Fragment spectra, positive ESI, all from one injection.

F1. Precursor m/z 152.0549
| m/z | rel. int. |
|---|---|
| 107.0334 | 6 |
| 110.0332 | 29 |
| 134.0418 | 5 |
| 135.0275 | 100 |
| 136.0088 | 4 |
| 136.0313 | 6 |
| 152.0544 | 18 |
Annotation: Ion formula C5H6N5O+; adduct and structure open. (p = 1.00). Elutes at 24 s.
Peak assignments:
107.0334 C4H3N4+ (loss of CH3NO)
110.0332 C4H4N3O+ (loss of CH2N2)
135.0275 C5H3N4O+ (loss of NH3)
152.0544 C5H6N5O+ precursor

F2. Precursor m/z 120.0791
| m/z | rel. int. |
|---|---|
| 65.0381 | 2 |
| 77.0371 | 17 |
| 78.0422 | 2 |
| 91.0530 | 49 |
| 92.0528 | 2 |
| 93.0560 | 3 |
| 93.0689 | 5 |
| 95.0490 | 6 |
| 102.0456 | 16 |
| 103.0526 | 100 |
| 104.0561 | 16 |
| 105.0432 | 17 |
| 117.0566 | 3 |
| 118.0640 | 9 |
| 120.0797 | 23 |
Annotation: Ion formula C8H10N+; adduct and structure open. (p = 1.00). Elutes at 30 s.
Peak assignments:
77.0371 C6H5+ (loss of C2H5N)
91.0530 C7H7+ (loss of CH3N)
93.0689 C7H9+ (loss of HCN)
103.0526 C8H7+ (loss of NH3)
120.0797 C8H10N+ precursor

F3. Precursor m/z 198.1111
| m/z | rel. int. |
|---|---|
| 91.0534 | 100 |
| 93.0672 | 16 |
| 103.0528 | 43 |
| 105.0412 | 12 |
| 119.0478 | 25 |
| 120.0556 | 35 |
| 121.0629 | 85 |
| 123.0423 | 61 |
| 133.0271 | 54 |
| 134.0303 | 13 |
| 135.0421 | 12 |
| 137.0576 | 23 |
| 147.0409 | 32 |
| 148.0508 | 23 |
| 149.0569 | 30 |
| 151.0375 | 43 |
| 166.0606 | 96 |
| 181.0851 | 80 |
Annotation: Level 3: related to the [M+H]+ ion of Homoveratrylamine, COc1ccc(CCN)cc1OC, with +O (+15.9949 Da). Ion C10H16NO3+, neutral C10H15NO3. Probably an extra oxygen (hydroxylated or oxidized form); the site is not known. Treat the relationship as a lead only. Elutes at 34 s.
Peak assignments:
91.0534 C7H7+ (loss of C3H9NO3)
93.0672 C7H9+ (loss of C3H7NO3)
103.0528 C8H7+ (loss of C2H9NO3)
119.0478 C8H7O+ (loss of C2H9NO2)
121.0629 C8H9O+ (loss of C2H7NO2)
123.0423 C7H7O2+ (loss of C3H9NO)
135.0421 C8H7O2+ (loss of C2H9NO)
137.0576 C8H9O2+ (loss of C2H7NO)
149.0569 C9H9O2+ (loss of CH7NO)
181.0851 C10H13O3+ (loss of NH3)

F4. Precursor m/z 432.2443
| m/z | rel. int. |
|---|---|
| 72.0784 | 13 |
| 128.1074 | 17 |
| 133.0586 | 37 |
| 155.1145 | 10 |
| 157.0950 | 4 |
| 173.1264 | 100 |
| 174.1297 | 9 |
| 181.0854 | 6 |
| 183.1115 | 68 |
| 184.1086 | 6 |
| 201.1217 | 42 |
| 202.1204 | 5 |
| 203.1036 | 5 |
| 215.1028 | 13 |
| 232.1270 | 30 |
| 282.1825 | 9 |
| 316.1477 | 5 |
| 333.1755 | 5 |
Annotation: C18H34N5O7+; most likely C18H33N5O7 as [M+H]+. No structure assigned. (p = 0.95). Elutes at 35 s.
Peak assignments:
72.0784 C4H10N+
128.1074 C7H14NO+
133.0586 C4H9N2O3+
157.0950 C7H13N2O2+
173.1264 C8H17N2O2+
181.0854 C10H13O3+
183.1115 C9H15N2O2+
184.1086 C13H14N+
201.1217 C9H17N2O3+
202.1204 C13H16NO+
203.1036 C13H15O2+
232.1270 C9H18N3O4+
316.1477 C13H22N3O6+ (loss of C5H12N2O)

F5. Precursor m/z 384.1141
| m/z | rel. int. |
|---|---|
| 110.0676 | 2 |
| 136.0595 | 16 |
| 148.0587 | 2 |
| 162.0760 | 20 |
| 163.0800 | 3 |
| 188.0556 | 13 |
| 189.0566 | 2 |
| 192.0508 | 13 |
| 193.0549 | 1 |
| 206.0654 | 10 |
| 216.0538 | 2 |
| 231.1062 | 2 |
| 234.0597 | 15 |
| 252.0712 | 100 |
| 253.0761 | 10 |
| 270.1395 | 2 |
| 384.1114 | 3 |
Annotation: [M+H]+, C14H17N5O8, C1(CO)OC(n2cnc3c(NC(CC(=O)O)C(=O)O)ncnc32)C(O)C1O, S-N6-succinyladenosine [level 2]. Elutes at 39 s.
Peak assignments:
188.0556 C8H6N5O+ (loss of C6H12O7)
252.0712 C9H10N5O4+ (*n1cnc2c(NC(CC(=O)O)C(=O)O)ncnc21)
384.1114 C14H18N5O8+ precursor

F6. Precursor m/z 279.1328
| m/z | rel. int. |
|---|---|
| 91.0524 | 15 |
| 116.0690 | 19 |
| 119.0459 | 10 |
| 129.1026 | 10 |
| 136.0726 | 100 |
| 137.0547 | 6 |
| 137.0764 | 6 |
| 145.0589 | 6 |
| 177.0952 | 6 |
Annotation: [M+H]+ of C14H18N2O4: tyrosyl-proline, NC(Cc1ccc(O)cc1)C(=O)N1CCCC1C(=O)O, or an isomer much like it. (p = 0.94). Elutes at 44 s.
Peak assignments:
91.0524 C7H7+ (loss of C7H12N2O4)
116.0690 C5H10NO2+ (loss of C9H9NO2)
119.0459 C8H7O+ (loss of C6H12N2O3)
129.1026 C6H13N2O+ (loss of C8H6O3)
136.0726 C8H10NO+ (loss of C6H9NO3)
137.0547 C3H9N2O4+ (loss of C11H10)
145.0589 C5H9N2O3+ (loss of C9H10O)
Candidates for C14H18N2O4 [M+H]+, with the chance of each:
tyrosyl-proline, NC(Cc1ccc(O)cc1)C(=O)N1CCCC1C(=O)O, p=94%
something else, p=6%

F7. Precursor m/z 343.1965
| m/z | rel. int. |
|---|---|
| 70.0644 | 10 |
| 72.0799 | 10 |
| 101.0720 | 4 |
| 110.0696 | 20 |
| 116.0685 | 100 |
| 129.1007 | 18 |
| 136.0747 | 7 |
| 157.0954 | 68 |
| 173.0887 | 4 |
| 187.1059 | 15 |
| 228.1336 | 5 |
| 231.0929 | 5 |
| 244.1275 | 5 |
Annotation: C15H27N4O5+; most likely C15H26N4O5 as [M+H]+. No structure assigned. (p = 0.99). Elutes at 49 s.
Peak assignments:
70.0644 C4H8N+
72.0799 C4H10N+
110.0696 C5H8N3+
116.0685 C5H10NO2+
129.1007 C6H13N2O+
136.0747 C8H10NO+
157.0954 C7H13N2O2+ (loss of C8H14N2O3)
187.1059 C8H15N2O3+ (loss of C7H12N2O2)
228.1336 C10H18N3O3+ (loss of C5H9NO2)
231.0929 C9H15N2O5+ (loss of C6H12N2)
244.1275 C10H18N3O4+ (loss of C5H9NO)

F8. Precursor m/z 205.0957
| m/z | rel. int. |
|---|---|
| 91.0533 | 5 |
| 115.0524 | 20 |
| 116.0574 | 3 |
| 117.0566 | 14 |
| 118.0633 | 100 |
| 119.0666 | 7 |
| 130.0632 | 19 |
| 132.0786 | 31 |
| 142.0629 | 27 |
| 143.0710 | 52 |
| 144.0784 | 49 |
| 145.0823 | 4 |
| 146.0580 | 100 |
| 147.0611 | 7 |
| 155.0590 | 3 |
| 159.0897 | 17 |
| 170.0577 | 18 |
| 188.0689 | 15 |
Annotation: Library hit: Tryptophan; C11H12N2O2; [M+H]+; NC(Cc1c[nH]c2ccccc12)C(=O)O. Elutes at 54 s.
Peak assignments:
91.0533 C7H7+ (loss of C4H6N2O2)
115.0524 C9H7+ (loss of C2H6N2O2)
118.0633 C8H8N+ (*c1c[nH]c2ccccc12)
130.0632 C9H8N+ indolylmethyl (quinolinium)
132.0786 C9H10N+ (*Cc1c[nH]c2ccccc12)
142.0629 C10H8N+ (loss of CH5NO2)
144.0784 C10H10N+ (loss of CH3NO2)
146.0580 C9H8NO+ (loss of C2H5NO)
159.0897 C10H11N2+ tryptophan immonium
170.0577 C11H8NO+ (loss of H2O + NH3)
188.0689 C11H10NO2+ (loss of NH3)

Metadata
Source given for the study: food metagenome
Acquired on: maXis
Study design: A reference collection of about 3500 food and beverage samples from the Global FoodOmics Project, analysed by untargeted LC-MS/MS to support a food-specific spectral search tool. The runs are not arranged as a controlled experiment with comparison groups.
Extract: ethanol
Material: food and beverage
Method: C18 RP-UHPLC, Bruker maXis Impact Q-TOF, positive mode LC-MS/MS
Title: Global Foodomics dataset 3500
